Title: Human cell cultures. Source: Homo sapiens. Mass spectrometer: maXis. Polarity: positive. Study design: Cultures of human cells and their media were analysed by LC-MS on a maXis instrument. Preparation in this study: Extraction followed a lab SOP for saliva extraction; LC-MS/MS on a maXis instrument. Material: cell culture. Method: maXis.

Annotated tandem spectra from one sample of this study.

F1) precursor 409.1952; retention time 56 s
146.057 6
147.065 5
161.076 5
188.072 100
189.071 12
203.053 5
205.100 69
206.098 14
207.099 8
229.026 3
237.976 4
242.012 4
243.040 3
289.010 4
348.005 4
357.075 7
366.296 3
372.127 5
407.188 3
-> Ion formula C22H25N4O4+; adduct and structure open. Confidence 0.99.
Peak assignments: 146.057 C4H8N3O3+ | 147.065 C6H11O4+ | 188.072 C11H10NO2+ | 189.071 C15H9+ | 206.098 C15H12N+

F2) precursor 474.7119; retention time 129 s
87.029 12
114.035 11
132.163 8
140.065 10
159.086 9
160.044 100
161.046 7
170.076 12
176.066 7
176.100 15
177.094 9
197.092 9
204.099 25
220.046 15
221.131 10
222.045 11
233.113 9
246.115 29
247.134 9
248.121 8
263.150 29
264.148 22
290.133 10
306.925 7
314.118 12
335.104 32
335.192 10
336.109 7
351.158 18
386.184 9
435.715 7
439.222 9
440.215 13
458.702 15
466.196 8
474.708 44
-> Unknown.

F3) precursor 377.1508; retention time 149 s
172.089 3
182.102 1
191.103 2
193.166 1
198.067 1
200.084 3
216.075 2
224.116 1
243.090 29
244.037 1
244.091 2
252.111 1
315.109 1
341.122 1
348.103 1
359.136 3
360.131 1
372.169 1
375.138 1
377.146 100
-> C17H20N4O6, seen as [M+H]+; assigned to Riboflavin, Cc1cc2nc3c(=O)[nH]c(=O)nc-3n(CC(O)C(O)C(O)CO)c2cc1C. Class: Pteridines and derivatives. Confidence 0.91.
Peak assignments: 191.103 C7H15N2O4+ | 200.084 C11H10N3O+ | 359.136 C17H19N4O5+ (H2O lost) | 377.146 precursor
Possible structures for C17H20N4O6 [M+H]+ (probability): Riboflavin, Cc1cc2nc3c(=O)[nH]c(=O)nc-3n(CC(O)C(O)C(O)CO)c2cc1C, p=0.91 | not listed, p=0.09

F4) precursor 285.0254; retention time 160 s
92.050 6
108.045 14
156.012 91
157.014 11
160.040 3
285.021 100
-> C10H9ClN4O2S, seen as [M+H]+; assigned to Sulfachloropyridazine, Nc1ccc(S(=O)(=O)Nc2ccc(Cl)nn2)cc1. Class: Benzene and substituted derivatives. Confidence 0.91.
Peak assignments: 92.050 C6H6N+ | 108.045 C6H6NO+ | 156.012 C6H6NO2S+ | 285.021 precursor
Possible structures for C10H9ClN4O2S [M+H]+ (probability): Sulfachloropyridazine, Nc1ccc(S(=O)(=O)Nc2ccc(Cl)nn2)cc1, p=0.91 | Sulfaclozine, Nc1ccc(S(=O)(=O)Nc2cncc(Cl)n2)cc1, p=0.04 | not listed, p=0.05

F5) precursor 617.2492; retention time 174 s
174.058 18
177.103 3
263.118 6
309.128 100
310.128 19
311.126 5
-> Ion formula C30H41N4O6S2+; adduct and structure open. Class: Carboxylic acids and derivatives. Confidence 0.96.

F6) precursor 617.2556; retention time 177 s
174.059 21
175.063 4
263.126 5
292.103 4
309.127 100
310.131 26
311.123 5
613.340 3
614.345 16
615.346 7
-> Ion formula C30H41N4O6S2+; adduct and structure open. Class: Carboxylic acids and derivatives. Confidence 0.96.
Peak assignments: 174.059 C7H12NO2S+
Possible structures for C15H20N2O3S [2M+H]+ (probability): benzylpenilloic acid, CC1(C)SC(CNC(=O)Cc2ccccc2)NC1C(=O)O, p=0.30 | not listed, p=0.70

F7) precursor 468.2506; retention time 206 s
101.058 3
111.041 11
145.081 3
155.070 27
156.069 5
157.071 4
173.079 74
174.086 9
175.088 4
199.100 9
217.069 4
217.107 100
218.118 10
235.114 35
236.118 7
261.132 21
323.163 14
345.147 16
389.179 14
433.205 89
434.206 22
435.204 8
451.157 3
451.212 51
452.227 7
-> Likely formula C20H34O11 ([M+NH4]+, ion C20H38NO11+). Class: Carboxylic acids and derivatives. Confidence 0.96.
Peak assignments: 155.070 C8H11O3+ | 217.107 C10H17O5+ | 218.118 C13H16NO2+ | 235.114 C17H15O+ | 261.132 C12H21O6+ | 389.179 C18H29O9+ (C2H9NO2 lost) | 433.205 C20H33O10+ (H2O + NH3 lost)
Possible structures for C20H34O11 [M+NH4]+ (probability): O=C(O)CCCCC(=O)OCCOCCOC(=O)CCCCC(=O)OCCOCCO (in silico), p=0.06 | O=C(O)CCCCC(=O)OCCOCCOCCOCCOC(=O)CCCCC(=O)O, p=0.04 | not listed, p=0.90

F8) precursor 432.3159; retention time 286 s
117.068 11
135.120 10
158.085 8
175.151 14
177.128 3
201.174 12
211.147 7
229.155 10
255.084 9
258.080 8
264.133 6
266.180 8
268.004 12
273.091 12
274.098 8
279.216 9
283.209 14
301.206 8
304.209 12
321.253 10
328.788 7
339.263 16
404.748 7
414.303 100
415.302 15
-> Ion formula C26H42NO4+; adduct and structure open. Confidence 0.96.
Peak assignments: 175.151 C13H19+ | 211.147 C16H19+ | 283.209 C20H27O+ | 414.303 C26H40NO3+ (H2O lost)
